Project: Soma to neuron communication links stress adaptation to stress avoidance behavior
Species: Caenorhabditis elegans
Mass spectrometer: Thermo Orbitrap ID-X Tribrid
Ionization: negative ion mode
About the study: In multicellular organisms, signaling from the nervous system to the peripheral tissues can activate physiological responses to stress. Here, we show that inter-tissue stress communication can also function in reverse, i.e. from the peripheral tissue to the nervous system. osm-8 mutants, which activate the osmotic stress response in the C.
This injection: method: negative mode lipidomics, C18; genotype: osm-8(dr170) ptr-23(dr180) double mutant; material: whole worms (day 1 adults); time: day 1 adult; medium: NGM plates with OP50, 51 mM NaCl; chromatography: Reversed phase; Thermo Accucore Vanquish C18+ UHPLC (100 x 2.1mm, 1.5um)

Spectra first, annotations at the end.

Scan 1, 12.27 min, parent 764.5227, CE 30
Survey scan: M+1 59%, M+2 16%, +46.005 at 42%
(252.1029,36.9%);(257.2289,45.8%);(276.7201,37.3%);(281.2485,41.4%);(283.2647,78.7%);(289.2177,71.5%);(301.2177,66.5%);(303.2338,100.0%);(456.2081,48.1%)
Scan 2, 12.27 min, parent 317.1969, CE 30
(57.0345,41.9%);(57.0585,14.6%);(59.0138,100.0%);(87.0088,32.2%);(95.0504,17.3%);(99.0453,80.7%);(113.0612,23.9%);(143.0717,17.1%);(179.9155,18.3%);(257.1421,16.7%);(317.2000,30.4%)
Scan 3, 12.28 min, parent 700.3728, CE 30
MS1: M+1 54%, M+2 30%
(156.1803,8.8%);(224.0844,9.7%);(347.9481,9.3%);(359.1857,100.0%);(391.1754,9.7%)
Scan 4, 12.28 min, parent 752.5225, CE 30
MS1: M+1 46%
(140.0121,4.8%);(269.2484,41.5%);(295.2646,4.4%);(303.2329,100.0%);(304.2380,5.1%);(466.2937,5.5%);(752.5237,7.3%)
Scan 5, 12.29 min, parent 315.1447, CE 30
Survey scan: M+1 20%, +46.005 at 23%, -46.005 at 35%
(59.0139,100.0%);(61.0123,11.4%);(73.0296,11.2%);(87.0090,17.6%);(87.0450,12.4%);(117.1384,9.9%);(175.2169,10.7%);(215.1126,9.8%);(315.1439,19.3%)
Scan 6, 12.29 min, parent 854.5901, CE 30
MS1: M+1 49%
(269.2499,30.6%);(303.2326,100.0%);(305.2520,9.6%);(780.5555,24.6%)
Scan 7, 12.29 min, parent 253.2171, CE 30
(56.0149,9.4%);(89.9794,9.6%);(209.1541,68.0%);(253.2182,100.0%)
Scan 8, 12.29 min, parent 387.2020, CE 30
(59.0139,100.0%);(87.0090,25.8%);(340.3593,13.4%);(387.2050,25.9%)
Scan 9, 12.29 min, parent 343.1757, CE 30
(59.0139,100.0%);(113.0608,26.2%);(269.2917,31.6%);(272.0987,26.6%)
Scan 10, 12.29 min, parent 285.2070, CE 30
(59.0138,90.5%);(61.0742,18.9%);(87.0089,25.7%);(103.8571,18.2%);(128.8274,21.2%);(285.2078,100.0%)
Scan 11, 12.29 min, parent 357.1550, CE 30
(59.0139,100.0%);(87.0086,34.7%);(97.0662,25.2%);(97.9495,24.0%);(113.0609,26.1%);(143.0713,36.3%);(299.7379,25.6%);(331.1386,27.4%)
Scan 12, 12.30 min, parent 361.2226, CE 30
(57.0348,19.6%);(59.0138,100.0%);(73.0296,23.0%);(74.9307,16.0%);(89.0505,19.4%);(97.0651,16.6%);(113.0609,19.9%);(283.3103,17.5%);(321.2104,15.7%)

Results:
1 (764.5227): Likely formula C43H76NO8P ([M-H]-, ion C43H75NO8P-). Class: Glycerophospholipids.
Peak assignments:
- 252.1029 = C16H14NO2-
- 281.2485 = C18H33O2-
- 283.2647 = C18H35O2-
- 289.2177 = C19H29O2-
- 301.2177 = C20H29O2-
- 303.2338 = C20H31O2-
2 (317.1969): Ion formula C16H29O6-; adduct and structure open.
Peak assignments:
- 57.0345 = C3H5O-
- 59.0138 = C2H3O2-
- 87.0088 = C3H3O3-
- 95.0504 = C6H7O-
- 99.0453 = C5H7O2-
- 113.0612 = C6H9O2-
- 143.0717 = C7H11O3-
- 317.2000 = precursor
3 (700.3728): Unassigned.
4 (752.5225): Head-group and chain ions give phosphatidylethanolamine: PE 17:0_20:4, C42H76NO8P, [M-H]-.
Peak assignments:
- 140.0121 = C2H7NO4P-
- 269.2484 = C17H33O2-
- 295.2646 = C19H35O2-
- 303.2329 = C20H31O2-
- 466.2937 = C22H45NO7P-
- 752.5237 = precursor
5 (315.1447): Ion formula C15H23O7-; adduct and structure open.
Peak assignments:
- 59.0139 = C2H3O2-
- 73.0296 = C3H5O2-
- 87.0090 = C3H3O3-
- 87.0450 = C4H7O2-
- 315.1439 = precursor
6 (854.5901): Likely formula C45H82NO8P ([M+CH3COO]-, ion C47H85NO10P-). Class: Glycerophospholipids.
Peak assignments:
- 303.2326 = C20H31O2-
- 780.5555 = C44H79NO8P-
7 (253.2171): Ion formula C16H29O2-; adduct and structure open. May be an in-source fragment.
Peak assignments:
- 209.1541 = C13H21O2-
- 253.2182 = precursor
8 (387.2020): Ion formula C19H31O8-; adduct and structure open.
Peak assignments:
- 59.0139 = C2H3O2-
- 87.0090 = C3H3O3-
- 387.2050 = precursor
9 (343.1757): Ion formula C17H27O7-; adduct and structure open.
Peak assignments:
- 59.0139 = C2H3O2-
- 113.0608 = C6H9O2-
10 (285.2070): Ion formula C16H29O4-; adduct and structure open.
Peak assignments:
- 59.0138 = C2H3O2-
- 87.0089 = C3H3O3-
- 285.2078 = precursor
11 (357.1550): Ion formula C17H25O8-; adduct and structure open.
Peak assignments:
- 59.0139 = C2H3O2-
- 87.0086 = C3H3O3-
- 97.0662 = C6H9O-
- 113.0609 = C6H9O2-
- 143.0713 = C7H11O3-
12 (361.2226): Ion formula C18H33O7-; adduct and structure open.
Peak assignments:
- 57.0348 = C3H5O-
- 59.0138 = C2H3O2-
- 73.0296 = C3H5O2-
- 97.0651 = C6H9O-
- 113.0609 = C6H9O2-
